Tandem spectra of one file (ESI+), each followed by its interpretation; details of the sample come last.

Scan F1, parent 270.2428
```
(95.085, 23) <C7H11+ loss of C9H21NO2>
(97.101, 27) <C7H13+ loss of C9H19NO2>
(99.080, 23) <C6H11O+ loss of C10H21NO>
(111.117, 22) <C8H15+ loss of C8H17NO2>
(121.101, 25) <C9H13+ loss of C7H19NO2>
(217.195, 66) <C16H25+ loss of 2 H2O + NH3>
(225.222, 55) <C15H29O+ loss of CH3NO>
(235.206, 47) <C16H27O+ loss of H2O + NH3>
(253.216, 97) <C16H29O2+ loss of NH3>
(270.243, 100) <C16H32NO2+ (precursor)>
```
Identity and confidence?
Ion formula C16H32NO2+; adduct and structure open. Estimated probability 0.99. Retention time: 10.6 min.

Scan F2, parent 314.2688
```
(121.101, 9) <C9H13+ loss of C9H23NO3>
(127.112, 8) <C8H15O+ loss of C10H21NO2>
(233.226, 16) <C17H29+ loss of CH7NO3>
(243.211, 16) <C18H27+ loss of H9NO3>
(261.222, 41) <C18H29O+ loss of 2 H2O + NH3>
(278.247, 21) <C18H32NO+ loss of 2 H2O>
(279.232, 100) <C18H31O2+ loss of H2O + NH3>
(296.197, 11)
(296.258, 36) <C18H34NO2+ loss of H2O>
(312.191, 49)
```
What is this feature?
Ion formula C18H36NO3+; adduct and structure open. Estimated probability 1.00. Retention time: 9.5 min.

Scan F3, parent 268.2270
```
(95.085, 15) <C7H11+ loss of C9H19NO2>
(109.101, 22) <C8H13+ loss of C8H17NO2>
(121.101, 21) <C9H13+ loss of C7H17NO2>
(125.096, 28) <C8H13O+ loss of C8H17NO>
(135.117, 26) <C10H15+ loss of C6H15NO2>
(205.195, 42) <C15H25+ loss of CH5NO2>
(215.180, 18) <C16H23+ loss of 2 H2O + NH3>
(233.190, 39) <C16H25O+ loss of H2O + NH3>
(251.201, 100) <C16H27O2+ loss of NH3>
(268.227, 32) <C16H30NO2+ (precursor)>
```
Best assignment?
Ion formula C16H30NO2+; adduct and structure open. Estimated probability 0.99. Retention time: 9.9 min.

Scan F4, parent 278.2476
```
(95.085, 16) <C7H11+ loss of C11H21NO>
(109.101, 16) <C8H13+ loss of C10H19NO>
(123.117, 15) <C9H15+ loss of C9H17NO>
(135.117, 12) <C10H15+ loss of C8H17NO>
(137.133, 12) <C10H17+ loss of C8H15NO>
(149.133, 14) <C11H17+ loss of C7H15NO>
(163.148, 16) <C12H19+ loss of C6H13NO>
(243.211, 45) <C18H27+ loss of H2O + NH3>
(261.221, 100) <C18H29O+ loss of NH3>
(278.248, 99) <C18H32NO+ (precursor)>
```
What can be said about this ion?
Ion formula C18H32NO+; adduct and structure open. Estimated probability 0.98. Retention time: 11.0 min.

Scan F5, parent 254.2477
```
(97.101, 5) <C7H13+ loss of C9H19NO>
(114.091, 5) <C6H12NO+ loss of C10H20>
(128.107, 4) <C7H14NO+ loss of C9H18>
(135.117, 5) <C10H15+ loss of C6H17NO>
(142.123, 3) <C8H16NO+ loss of C8H16>
(149.132, 5)
(163.148, 4)
(219.211, 26) <C16H27+ loss of H2O + NH3>
(237.222, 24) <C16H29O+ loss of NH3>
(254.248, 100) <C16H32NO+ (precursor)>
```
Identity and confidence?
Likely formula C16H31NO ([M+H]+, ion C16H32NO+). Likely class: Fatty Acyls. Estimated probability 0.91. Retention time: 11.1 min.

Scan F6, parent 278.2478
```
(95.085, 14) <C7H11+ loss of C11H21NO>
(109.101, 14) <C8H13+ loss of C10H19NO>
(123.117, 13) <C9H15+ loss of C9H17NO>
(137.133, 9) <C10H17+ loss of C8H15NO>
(149.133, 11) <C11H17+ loss of C7H15NO>
(163.148, 14) <C12H19+ loss of C6H13NO>
(177.164, 10) <C13H21+ loss of C5H11NO>
(243.211, 39) <C18H27+ loss of H2O + NH3>
(261.222, 91) <C18H29O+ loss of NH3>
(278.248, 100) <C18H32NO+ (precursor)>
```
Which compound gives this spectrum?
Ion formula C18H32NO+; adduct and structure open. Estimated probability 0.98. Retention time: 9.9 min.

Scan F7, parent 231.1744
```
(109.101, 8) <C8H13+ loss of C8H10O>
(135.080, 16) <C9H11O+ loss of C7H12>
(147.081, 10) <C10H11O+ loss of C6H12>
(149.096, 6) <C10H13O+ loss of C6H10>
(161.096, 12) <C11H13O+ loss of C5H10>
(175.112, 34) <C12H15O+ loss of C4H8>
(189.128, 14) <C13H17O+ loss of C3H6>
(203.107, 7)
(203.143, 11) <C14H19O+ loss of C2H4>
(231.174, 100) <C16H23O+ (precursor)>
```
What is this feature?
Ion formula C16H23O+; adduct and structure open. Estimated probability 0.99. Retention time: 9.5 min.

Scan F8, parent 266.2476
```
(95.085, 32) <C7H11+ loss of C10H21NO>
(109.101, 24) <C8H13+ loss of C9H19NO>
(135.117, 16) <C10H15+ loss of C7H17NO>
(147.117, 15)
(149.133, 17) <C11H17+ loss of C6H15NO>
(151.148, 15) <C11H19+ loss of C6H13NO>
(224.979, 21)
(231.211, 95) <C17H27+ loss of H2O + NH3>
(249.222, 95) <C17H29O+ loss of NH3>
(266.248, 100) <C17H32NO+ (precursor)>
```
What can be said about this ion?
Ion formula C17H32NO+; adduct and structure open. Estimated probability 0.96. Retention time: 10.5 min.

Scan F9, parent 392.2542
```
(207.113, 6) <C11H15N2O2+ loss of C10H19NO2>
(224.140, 3)
(308.197, 100) <C16H26N3O3+ loss of C5H8O>
(374.244, 39) <C21H32N3O3+ loss of H2O>
(392.254, 19) <C21H34N3O4+ (precursor)>
```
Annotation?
Likely formula C21H33N3O4 ([M+H]+, ion C21H34N3O4+). Likely class: Benzene and substituted derivatives. Estimated probability 0.99. Retention time: 10.7 min.
Ranked candidates for C21H33N3O4 [M+H]+: CC(C)(C)C(=O)Nc1cc(NC(=O)C(C)(C)C)c(O)c(NC(=O)C(C)(C)C)c1 (in silico), p=0.04; CC(C)CC(=O)Nc1cc(NC(=O)CC(C)C)c(O)c(NC(=O)CC(C)C)c1 (in silico), p=0.04; CCCCC(=O)Nc1cc(NC(=O)CCCC)c(O)c(NC(=O)CCCC)c1 (in silico), p=0.03; other, p=0.89

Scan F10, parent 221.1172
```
(125.060, 4) <C7H9O2+ loss of C6H8O>
(133.101, 2) <C10H13+ loss of C3H4O3>
(137.060, 17) <C8H9O2+ loss of C5H8O>
(151.075, 2) <C9H11O2+ loss of C4H6O>
(151.112, 6) <C10H15O+ loss of C3H2O2>
(165.055, 24) <C9H9O3+ loss of C4H8>
(165.091, 3) <C10H13O2+ loss of C3H4O>
(175.112, 5) <C12H15O+ loss of CH2O2>
(193.122, 27) <C12H17O2+ loss of CO>
(221.117, 100) <C13H17O3+ (precursor)>
```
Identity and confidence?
Ion formula C13H17O3+; adduct and structure open. Estimated probability 1.00. Retention time: 10.8 min.

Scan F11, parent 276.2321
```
(121.101, 13) <C9H13+ loss of C9H17NO>
(135.117, 25) <C10H15+ loss of C8H15NO>
(147.117, 18) <C11H15+ loss of C7H15NO>
(149.133, 23) <C11H17+ loss of C7H13NO>
(161.133, 24) <C12H17+ loss of C6H13NO>
(163.148, 10) <C12H19+ loss of C6H11NO>
(175.148, 17) <C13H19+ loss of C5H11NO>
(241.195, 27) <C18H25+ loss of H2O + NH3>
(259.206, 76) <C18H27O+ loss of NH3>
(276.232, 100) <C18H30NO+ (precursor)>
```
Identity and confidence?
Ion formula C18H30NO+; adduct and structure open. Estimated probability 0.98. Retention time: 9.3 min.

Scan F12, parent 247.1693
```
(125.096, 4) <C8H13O+ loss of C8H10O>
(135.080, 10) <C9H11O+ loss of C7H12O>
(149.060, 7) <C9H9O2+ loss of C7H14>
(149.096, 8) <C10H13O+ loss of C6H10O>
(163.112, 5) <C11H15O+ loss of C5H8O>
(177.091, 5) <C11H13O2+ loss of C5H10>
(191.107, 68) <C12H15O2+ loss of C4H8>
(201.128, 6) <C14H17O+ loss of C2H6O>
(229.159, 10) <C16H21O+ loss of H2O>
(247.169, 100) <C16H23O2+ (precursor)>
```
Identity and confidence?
Ion formula C16H23O2+; adduct and structure open. Estimated probability 1.00. Retention time: 9.2 min.

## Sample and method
Source: Homo sapiens
Mass spectrometer: LTQ Orbitrap Velos
Preparation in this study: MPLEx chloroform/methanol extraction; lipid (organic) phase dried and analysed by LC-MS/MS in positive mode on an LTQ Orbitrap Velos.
This injection: time: 12 hours; treatment: icMERS-CoV infection; method: lipidomics, positive mode; material: Calu-3 2B4 cells
Title: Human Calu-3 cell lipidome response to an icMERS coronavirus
